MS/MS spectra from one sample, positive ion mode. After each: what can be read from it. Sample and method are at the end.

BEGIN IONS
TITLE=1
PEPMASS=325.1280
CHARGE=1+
173.096 18 C12H13O+
177.091 16 C11H13O2+
201.091 21 C13H13O2+
205.085 20 C12H13O3+
215.106 15 C14H15O2+
219.102 29 C13H15O3+
229.086 17 C14H13O3+ loss of C2H8O4
233.117 16 C14H17O3+ loss of C2H4O4
247.096 32 C14H15O4+ loss of C2H6O3
261.112 21 C15H17O4+ loss of CH2O2 + H2O
265.107 25 C14H17O5+ loss of C2H4O2
275.091 15 C15H15O5+ loss of CH6O2
279.123 20 C15H19O5+ loss of CH2O2
289.107 14 C16H17O5+ loss of 2 H2O
293.102 18 C15H17O6+ loss of CH4O
307.118 30 C16H19O6+ loss of H2O
307.154 15
325.126 100 precursor
END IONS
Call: C16H21O7+; most likely C16H20O7 as [M+H]+. No structure assigned. (p = 0.87). RT 5.2 min.

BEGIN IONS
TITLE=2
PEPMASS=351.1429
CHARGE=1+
213.128 4 C15H17O+
227.106 6 C15H15O2+
231.102 5 C14H15O3+
241.123 4 C16H17O2+
245.117 7 C15H17O3+
255.102 4 C16H15O3+ loss of C2H8O4
259.096 4 C15H15O4+ loss of C3H8O3
259.134 6 C16H19O3+ loss of C2H4O4
273.076 6 C15H13O5+ loss of C3H10O2
273.112 9 C16H17O4+ loss of C2H6O3
287.128 10 C17H19O4+ loss of CH2O2 + H2O
291.123 6 C16H19O5+ loss of C2H4O2
305.139 8 C17H21O5+ loss of CH2O2
315.123 5 C18H19O5+ loss of 2 H2O
333.096 4
333.133 16 C18H21O6+ loss of H2O
333.170 5
351.142 100 precursor
END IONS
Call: Tentative composition C18H23O7+. (p = 0.60). RT 5.2 min.

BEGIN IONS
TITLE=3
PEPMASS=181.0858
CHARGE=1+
79.054 3
83.049 4 C5H7O+ loss of C5H6O2
91.054 2
93.070 5 C7H9+ loss of C3H4O3
99.044 5 C5H7O2+ loss of C5H6O
107.085 7 C8H11+ loss of C2H2O3
117.070 3
121.065 2
123.080 3
127.039 100 C6H7O3+ loss of C4H6
135.080 16 C9H11O+ loss of CH2O2
153.091 3
163.075 16 C10H11O2+ loss of H2O
181.086 28 precursor
END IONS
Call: C10H13O3+; most likely C10H12O3 as [M+H]+. No structure assigned. (p = 0.83). RT 5.4 min.
Chance of each structure for C10H12O3 [M+H]+: 4-ethenyl-4,4a,5,6-tetrahydro-3H-pyrano[3,4-c]pyran-8-one, C=CC1COC=C2C(=O)OCCC21: 10% | other: 90%

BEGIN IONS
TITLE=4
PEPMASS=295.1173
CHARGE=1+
147.081 13 C10H11O+
161.096 15 C11H13O+
175.076 18 C11H11O2+
175.112 14 C12H15O+
189.091 26 C12H13O2+
189.127 13 C13H17O+
203.106 20 C13H15O2+ loss of C2H4O4
207.101 14 C12H15O3+ loss of C3H4O3
217.086 18 C13H13O3+ loss of C2H6O3
217.122 14 C14H17O2+ loss of CH2O4
231.102 19 C14H15O3+ loss of CH2O2 + H2O
231.138 13
235.097 23 C13H15O4+ loss of C2H4O2
249.112 25 C14H17O4+ loss of CH2O2
263.092 14 C14H15O5+ loss of CH4O
277.107 26 C15H17O5+ loss of H2O
277.143 18
295.116 100 precursor
END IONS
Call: The ion is C15H19O6+. (p = 0.99). RT 5.2 min.

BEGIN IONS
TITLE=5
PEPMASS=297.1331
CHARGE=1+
145.101 30 C11H13+
173.096 37 C12H13O+
177.091 57 C11H13O2+
191.107 52 C12H15O2+
201.091 33 C13H13O2+ loss of C2H8O4
205.086 36 C12H13O3+ loss of C3H8O3
205.122 46 C13H17O2+ loss of C2H4O4
219.102 72 C13H15O3+ loss of C2H6O3
223.097 39 C12H15O4+ loss of C3H6O2
232.928 31
233.117 60 C14H17O3+ loss of CH2O2 + H2O
237.112 53 C13H17O4+ loss of C2H4O2
247.097 31 C14H15O4+ loss of CH6O2
251.127 54 C14H19O4+ loss of CH2O2
261.112 32 C15H17O4+ loss of 2 H2O
265.107 84 C14H17O5+ loss of CH4O
279.123 73 C15H19O5+ loss of H2O
297.132 100 precursor
END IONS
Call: C15H21O6+; most likely C15H20O6 as [M+H]+. No structure assigned. (p = 0.95). RT 5.3 min.

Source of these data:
Source given for the study: environmental samples
MS platform: Q Exactive
Preparation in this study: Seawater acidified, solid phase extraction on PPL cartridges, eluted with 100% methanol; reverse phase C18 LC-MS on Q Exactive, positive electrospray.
Extract: solid phase extraction (PPL), methanol
Method: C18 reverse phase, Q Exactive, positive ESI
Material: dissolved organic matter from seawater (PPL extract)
Project: Lab ETNP 2017 and 2018
